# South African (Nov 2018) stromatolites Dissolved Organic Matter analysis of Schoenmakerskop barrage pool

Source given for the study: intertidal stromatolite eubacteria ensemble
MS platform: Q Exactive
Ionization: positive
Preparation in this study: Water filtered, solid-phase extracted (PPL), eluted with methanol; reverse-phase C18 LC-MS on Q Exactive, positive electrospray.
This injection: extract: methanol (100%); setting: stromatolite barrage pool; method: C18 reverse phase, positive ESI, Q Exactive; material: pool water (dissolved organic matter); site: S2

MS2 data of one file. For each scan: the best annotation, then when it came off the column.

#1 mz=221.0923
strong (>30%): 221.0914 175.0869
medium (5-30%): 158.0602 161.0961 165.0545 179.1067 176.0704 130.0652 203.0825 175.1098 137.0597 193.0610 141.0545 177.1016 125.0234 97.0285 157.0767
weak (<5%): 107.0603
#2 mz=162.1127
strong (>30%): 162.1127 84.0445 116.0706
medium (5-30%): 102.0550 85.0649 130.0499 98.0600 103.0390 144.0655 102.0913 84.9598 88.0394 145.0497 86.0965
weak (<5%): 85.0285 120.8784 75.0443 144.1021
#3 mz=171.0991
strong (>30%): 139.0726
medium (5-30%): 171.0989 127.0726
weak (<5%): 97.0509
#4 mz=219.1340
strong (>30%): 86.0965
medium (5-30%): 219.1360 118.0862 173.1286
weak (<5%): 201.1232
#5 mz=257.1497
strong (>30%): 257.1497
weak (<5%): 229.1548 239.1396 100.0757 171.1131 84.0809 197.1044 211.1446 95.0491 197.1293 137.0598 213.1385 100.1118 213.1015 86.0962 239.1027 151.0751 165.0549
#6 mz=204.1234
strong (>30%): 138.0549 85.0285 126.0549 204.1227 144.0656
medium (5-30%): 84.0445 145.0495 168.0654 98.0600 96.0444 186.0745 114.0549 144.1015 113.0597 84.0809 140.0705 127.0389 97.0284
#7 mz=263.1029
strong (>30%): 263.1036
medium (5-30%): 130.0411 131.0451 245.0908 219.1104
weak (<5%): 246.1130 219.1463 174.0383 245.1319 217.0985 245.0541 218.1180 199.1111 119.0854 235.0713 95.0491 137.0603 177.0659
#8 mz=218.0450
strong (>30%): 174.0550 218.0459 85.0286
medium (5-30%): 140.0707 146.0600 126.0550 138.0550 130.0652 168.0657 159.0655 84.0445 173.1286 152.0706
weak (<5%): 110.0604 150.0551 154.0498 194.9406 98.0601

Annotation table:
1 (221.0923): Ion C11H13N2O3+, likely [M+H]+ of C11H12N2O3; structure open. (p = 0.87). RT = 1.0 min.
Peak formulas, by exact mass: 221.0914 = precursor | 193.0610 = C9H9N2O3+ (loss of C2H4) | 177.1016 = C10H13N2O+ (loss of CO2) | 176.0704 = C10H10NO2+ (loss of CH3NO) | 175.0869 = C10H11N2O+ (loss of CH2O2) | 165.0545 = C9H9O3+ (loss of C2H4N2) | 158.0602 = C10H8NO+ (loss of CH5NO2) | 157.0767 = C10H9N2+ (loss of CH2O2 + H2O) | 141.0545 = C7H9O3+ (loss of C4H4N2) | 137.0597 = C8H9O2+ (loss of C3H4N2O) | 130.0652 = C9H8N+ (loss of C2H5NO3) | 125.0234 = C6H5O3+ (loss of C5H8N2) | 107.0603 = C6H7N2+ | 97.0285 = C5H5O2+
Chance of each structure for C11H12N2O3 [M+H]+: Oxindolylalanine, NC(CC1C(=O)Nc2ccccc21)C(=O)O 33% | other 67%
2 (162.1127): Composition C7H16NO3+; not identified further. (p = 0.98). RT = 0.7 min.
Peak formulas, by exact mass: 162.1127 = precursor | 144.1021 = C7H14NO2+ (loss of H2O) | 116.0706 = C5H10NO2+ (loss of C2H6O) | 103.0390 = C4H7O3+ (loss of C3H9N) | 102.0913 = C5H12NO+ (loss of C2H4O2) | 102.0550 = C4H8NO2+ (loss of C3H8O) | 98.0600 = C5H8NO+ (loss of C2H8O2) | 88.0394 = C3H6NO2+ (loss of C4H10O) | 86.0965 = C5H12N+ (loss of C2H4O3) | 85.0649 = C5H9O+ (loss of C2H7NO2) | 85.0285 = C4H5O2+ (loss of C3H11NO) | 84.0445 = C4H6NO+ (loss of C3H10O2) | 75.0443 = C3H7O2+ (loss of C4H9NO)
3 (171.0991): Ion C5H11N6O+, likely [M+H]+ of C5H10N6O; structure open. Likely class: Triazines. (p = 1.00). RT = 0.9 min.
Chance of each structure for C5H10N6O [M+H]+: 2-N-(methoxymethyl)-1,3,5-triazine-2,4,6-triamine, COCNc1nc(N)nc(N)n1 46% | other 54%
4 (219.1340): Ion C9H19N2O4+, likely [M+H]+ of C9H18N2O4; structure open. Likely class: Carboxylic acids and derivatives. (p = 0.95). RT = 0.9 min.
Peak formulas, by exact mass: 219.1360 = precursor | 201.1232 = C9H17N2O3+ (loss of H2O) | 173.1286 = C8H17N2O2+ (loss of CH2O2) | 118.0862 = C5H12NO2+ | 86.0965 = C5H12N+
Chance of each structure for C9H18N2O4 [M+H]+: Leu-Ser, CC(C)CC(N)C(=O)NC(CO)C(=O)O 20% | other 80%
5 (257.1497): Composition C12H21N2O4+; not identified further. RT = 1.4 min.
Peak formulas, by exact mass: 257.1497 = precursor | 239.1396 = C12H19N2O3+ (loss of H2O) | 229.1548 = C11H21N2O3+ (loss of CO) | 211.1446 = C11H19N2O2+ (loss of CH2O2) | 197.1293 = C10H17N2O2+ (loss of C2H4O2) | 197.1044 = C10H15NO3+• | 171.1131 = C8H15N2O2+ (loss of C4H6O2) | 165.0549 = C9H9O3+ (loss of C3H12N2O) | 151.0751 = C9H11O2+ | 137.0598 = C8H9O2+ | 100.1118 = C6H14N+ | 100.0757 = C5H10NO+ | 95.0491 = C6H7O+ | 86.0962 = C5H12N+ | 84.0809 = C5H10N+
6 (204.1234): Composition C9H18NO4+; not identified further. RT = 0.9 min.
Peak formulas, by exact mass: 204.1227 = precursor | 145.0495 = C6H9O4+ (loss of C3H9N) | 144.1015 = C7H14NO2+ (loss of C2H4O2) | 144.0656 = C6H10NO3+ (loss of C3H8O) | 140.0705 = C7H10NO2+ (loss of C2H8O2) | 138.0549 = C7H8NO2+ (loss of C2H10O2) | 127.0389 = C6H7O3+ (loss of C3H11NO) | 126.0549 = C6H8NO2+ (loss of C3H10O2) | 114.0549 = C5H8NO2+ (loss of C4H10O2) | 113.0597 = C6H9O2+ (loss of C3H9NO2) | 98.0600 = C5H8NO+ | 97.0284 = C5H5O2+ | 96.0444 = C5H6NO+ | 85.0285 = C4H5O2+ | 84.0809 = C5H10N+ | 84.0445 = C4H6NO+
Chance of each structure for C9H19NO5 [M+H-H2O]+: 3,4,5,6-tetrahydroxy-2-(propan-2-ylamino)hexanal, CC(C)NC(C=O)C(O)C(O)C(O)CO 6% | 6-(hydroxymethyl)-3-(propan-2-ylamino)oxane-2,4,5-triol, CC(C)NC1C(O)OC(CO)C(O)C1O 6% | other 88%
7 (263.1029): Composition C13H15N2O4+; not identified further. This ion alone may not settle the call. RT = 1.3 min.
Peak formulas, by exact mass: 263.1036 = precursor | 235.0713 = C11H11N2O4+ (loss of C2H4) | 177.0659 = C9H9N2O2+ (loss of C4H6O2) | 137.0603 = C8H9O2+ | 131.0451 = C4H7N2O3+ | 130.0411 = C9H6O+• | 119.0854 = C9H11+ | 95.0491 = C6H7O+
8 (218.0450): Ion C11H8NO4+, likely [M+H]+ of C11H7NO4; structure open. RT = 1.1 min.
Peak formulas, by exact mass: 218.0459 = precursor | 174.0550 = C10H8NO2+ (loss of CO2) | 146.0600 = C9H8NO+ (loss of C2O3) | 130.0652 = C9H8N+ (loss of C2O4)
